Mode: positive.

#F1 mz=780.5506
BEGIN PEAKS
83.0855,515 C6H11+
86.0965,3284 C5H12N+
93.0699,580 C7H9+
95.0856,922 C7H11+
97.1010,282 C7H13+
107.0854,282 C8H11+
121.1013,386 C9H13+
135.1166,271 C10H15+
146.9819,2937 C2H5NaO4P+
575.5026,643
597.4854,3284
598.4912,265
721.4778,5991 C39H71NaO8P+ (loss of C3H9N)
722.4784,421
780.5510,10000 C42H80NNaO8P+ (precursor)
END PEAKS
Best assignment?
C42H80NNaO8P+; most likely C42H80NO8P as [M+Na]+. No structure assigned. Likely class: Glycerophospholipids. (p = 0.95).

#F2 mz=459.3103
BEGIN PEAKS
69.0699,1313 C5H9+
149.1328,1469 C11H17+
191.1072,636 C12H15O2+
315.2321,10000 C21H31O2+ (loss of C7H12O3)
333.2425,5703 C21H33O3+ (loss of C7H10O2)
END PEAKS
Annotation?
Composition C28H43O5+; not identified further. Likely class: Prenol lipids. (p = 0.99).

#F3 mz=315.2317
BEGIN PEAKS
57.0699,397 C4H9+
69.0699,1647 C5H9+
83.0855,436 C6H11+
93.0699,340 C7H9+
95.0855,316 C7H11+
107.0855,307 C8H11+
121.1012,227 C9H13+ (loss of C12H18O2)
125.1324,236 C9H17+ (loss of C12H14O2)
149.1326,900 C11H17+ (loss of C10H14O2)
191.1069,418 C12H15O2+ (loss of C9H16)
219.2109,275 C16H27+ (loss of C5H4O2)
245.1534,271 C16H21O2+ (loss of C5H10)
315.2320,10000 C21H31O2+ (precursor)
END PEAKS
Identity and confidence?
Composition C21H31O2+; not identified further. (p = 1.00).

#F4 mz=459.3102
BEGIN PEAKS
69.0699,1195 C5H9+
83.0855,379
127.0755,561 C7H11O2+
149.1325,1046 C11H17+
191.1068,540 C12H15O2+
219.2108,331
315.2319,10000 C21H31O2+ (loss of C7H12O3)
316.2354,380
333.2425,2074 C21H33O3+ (loss of C7H10O2)
459.3108,590 C28H43O5+ (precursor)
END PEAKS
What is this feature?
Composition C28H43O5+; not identified further. (p = 0.99).

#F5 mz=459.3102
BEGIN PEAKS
69.0699,1476 C5H9+
149.1328,1481 C11H17+
315.2320,10000 C21H31O2+ (loss of C7H12O3)
333.2426,5732 C21H33O3+ (loss of C7H10O2)
END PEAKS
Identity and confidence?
C28H43O5+; most likely C28H42O5 as [M+H]+. No structure assigned. (p = 0.96).
Ranked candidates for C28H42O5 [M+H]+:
  Chaxine B, CC(C)C(C)C=CC(C)C1CCC2C(=CC(=O)OC3(C)CCC(O)CC3=O)C(=O)CCC21C, p=39%
  CC(C)C(C)C=CC(C)C1CCC2C(=CC(=O)OC3CCC(C)(O)C(=O)C3)C(=O)CCC21C, p=11%
  not listed, p=50%

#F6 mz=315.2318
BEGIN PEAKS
57.0699,392 C4H9+
69.0699,1788 C5H9+
81.0699,226 C6H9+
83.0855,489 C6H11+
93.0699,357 C7H9+
95.0855,329 C7H11+
107.0856,359 C8H11+
121.1011,242 C9H13+ (loss of C12H18O2)
125.1325,229 C9H17+ (loss of C12H14O2)
149.1326,884 C11H17+ (loss of C10H14O2)
191.1067,444 C12H15O2+ (loss of C9H16)
219.2109,256 C16H27+ (loss of C5H4O2)
245.1536,265 C16H21O2+ (loss of C5H10)
315.2320,10000 C21H31O2+ (precursor)
END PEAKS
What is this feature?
Composition C21H31O2+; not identified further. (p = 1.00).

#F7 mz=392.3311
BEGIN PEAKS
57.0698,51 C4H9+
69.0699,264 C5H9+
83.0855,65 C6H11+
120.0808,54 C8H10N+
172.1118,275 C12H14N+
174.1275,120 C12H16N+
392.3313,10000 C28H42N+ (precursor)
END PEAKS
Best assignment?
Tentative composition C28H42N+. (p = 0.75).

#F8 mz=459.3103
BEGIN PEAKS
69.0699,980 C5H9+
83.0856,373
127.0755,598 C7H11O2+
149.1327,1030 C11H17+
191.1067,531 C12H15O2+
219.2109,385
315.2321,10000 C21H31O2+ (loss of C7H12O3)
316.2359,351
333.2428,1995 C21H33O3+ (loss of C7H10O2)
459.3109,527 C28H43O5+ (precursor)
END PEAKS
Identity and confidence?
Composition C28H43O5+; not identified further. Likely class: Prenol lipids. (p = 0.99).

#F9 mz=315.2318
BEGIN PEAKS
55.0542,1387 C4H7+
57.0699,1357 C4H9+
67.0542,480 C5H7+
69.0699,5894 C5H9+
79.0542,581 C6H7+
81.0699,1281 C6H9+
83.0855,1266 C6H11+
91.0543,548 C7H7+
93.0699,1923 C7H9+
95.0855,999 C7H11+
105.0698,881 C8H9+
107.0855,1218 C8H11+
119.0857,564 C9H11+ (loss of C12H20O2)
121.1013,634 C9H13+ (loss of C12H18O2)
131.0858,528 C10H11+ (loss of C11H20O2)
143.0857,556 C11H11+ (loss of C10H20O2)
145.1014,506 C11H13+ (loss of C10H18O2)
149.1326,1281 C11H17+ (loss of C10H14O2)
315.2321,10000 C21H31O2+ (precursor)
END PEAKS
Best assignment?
Composition C21H31O2+; not identified further. (p = 1.00).

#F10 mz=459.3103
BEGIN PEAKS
55.0542,696 C4H7+
57.0699,1071 C4H9+
69.0699,5132 C5H9+
81.0699,1503 C6H9+
83.0855,1454 C6H11+
93.0699,2218 C7H9+
95.0856,1362 C7H11+
107.0856,2029 C8H11+
121.1013,1136 C9H13+
127.0753,606 C7H11O2+
147.1169,690 C11H15+
149.1326,2264 C11H17+
191.1065,1190 C12H15O2+
219.2112,598 C16H27+
245.1533,582 C16H21O2+
315.2320,10000 C21H31O2+ (loss of C7H12O3)
333.2426,1183 C21H33O3+ (loss of C7H10O2)
END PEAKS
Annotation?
Composition C28H43O5+; not identified further. Likely class: Prenol lipids. (p = 0.98).

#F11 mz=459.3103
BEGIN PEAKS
69.0699,5903 C5H9+
93.0700,2076 C7H9+
107.0856,1926 C8H11+
149.1327,2123 C11H17+
315.2321,10000 C21H31O2+ (loss of C7H12O3)
END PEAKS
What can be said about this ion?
Composition C28H43O5+; not identified further. (p = 0.95).

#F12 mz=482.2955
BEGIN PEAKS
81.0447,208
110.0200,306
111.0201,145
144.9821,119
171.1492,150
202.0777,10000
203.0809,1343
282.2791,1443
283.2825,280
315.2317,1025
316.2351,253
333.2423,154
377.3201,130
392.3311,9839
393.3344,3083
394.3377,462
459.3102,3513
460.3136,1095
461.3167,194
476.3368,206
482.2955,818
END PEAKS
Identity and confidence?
No annotation.

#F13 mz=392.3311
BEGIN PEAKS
57.0700,52 C4H9+
69.0699,278 C5H9+
83.0855,56 C6H11+
172.1120,258 C12H14N+
174.1278,101 C12H16N+
392.3313,10000 C28H42N+ (precursor)
END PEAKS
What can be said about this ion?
Tentative composition C28H42N+. (p = 0.75).

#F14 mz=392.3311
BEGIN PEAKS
55.0542,245 C4H7+
69.0699,1490 C5H9+
81.0700,249 C6H9+
83.0855,281 C6H11+
93.0699,246 C7H9+
158.0965,290 C11H12N+
172.1122,1908 C12H14N+
174.1277,283 C12H16N+
252.1752,406 C18H22N+ (loss of C10H20)
392.3316,10000 C28H42N+ (precursor)
END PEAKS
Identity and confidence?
Tentative composition C28H42N+. (p = 0.75).

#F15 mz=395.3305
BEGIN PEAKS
69.0699,4812 C5H9+
83.0855,1569 C6H11+
125.1325,1282 C9H17+
377.3203,1588 C28H41+ (loss of H2O)
395.3327,10000 C28H43O+ (precursor)
END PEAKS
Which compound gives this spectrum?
Composition C28H43O+; not identified further. Likely class: Steroids and steroid derivatives. (p = 1.00).
Ranked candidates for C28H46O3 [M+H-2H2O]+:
  Cerevisterol, CC(C)C(C)C=CC(C)C1CCC2C3=CC(O)C4(O)CC(O)CCC4(C)C3CCC21C, p=18%
  ergosta-7,22-dien-2beta,3alpha,9alpha-triol, CC(C)C(C)C=CC(C)C1CCC2C3=CCC4CC(O)C(O)CC4(C)C3(O)CCC21C, p=4%
  not listed, p=78%

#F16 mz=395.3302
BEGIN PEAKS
57.0699,670 C4H9+
69.0699,2976 C5H9+
83.0856,908 C6H11+
125.1326,1224 C9H17+
251.1797,531 C19H23+ (loss of C9H20O)
269.1909,505 C19H25O+ (loss of C9H18)
311.2372,787 C22H31O+ (loss of C6H12)
377.3203,1335 C28H41+ (loss of H2O)
395.3329,10000 C28H43O+ (precursor)
END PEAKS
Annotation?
Composition C28H43O+; not identified further. Likely class: Steroids and steroid derivatives. (p = 1.00).

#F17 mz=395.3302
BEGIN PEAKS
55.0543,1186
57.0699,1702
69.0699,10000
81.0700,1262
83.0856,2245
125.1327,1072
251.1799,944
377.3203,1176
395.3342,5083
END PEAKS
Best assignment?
No confident match or formula.

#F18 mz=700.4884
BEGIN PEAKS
86.0965,4551 C5H12N+
146.9819,4231 C2H5NaO4P+
517.4226,2871 C31H58NaO4+ (loss of C5H14NO4P)
641.4152,6318 C33H63NaO8P+ (loss of C3H9N)
700.4885,10000 C36H72NNaO8P+ (precursor)
END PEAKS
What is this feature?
C36H72NNaO8P+; most likely C36H72NO8P as [M+Na]+. No structure assigned. (p = 0.97).
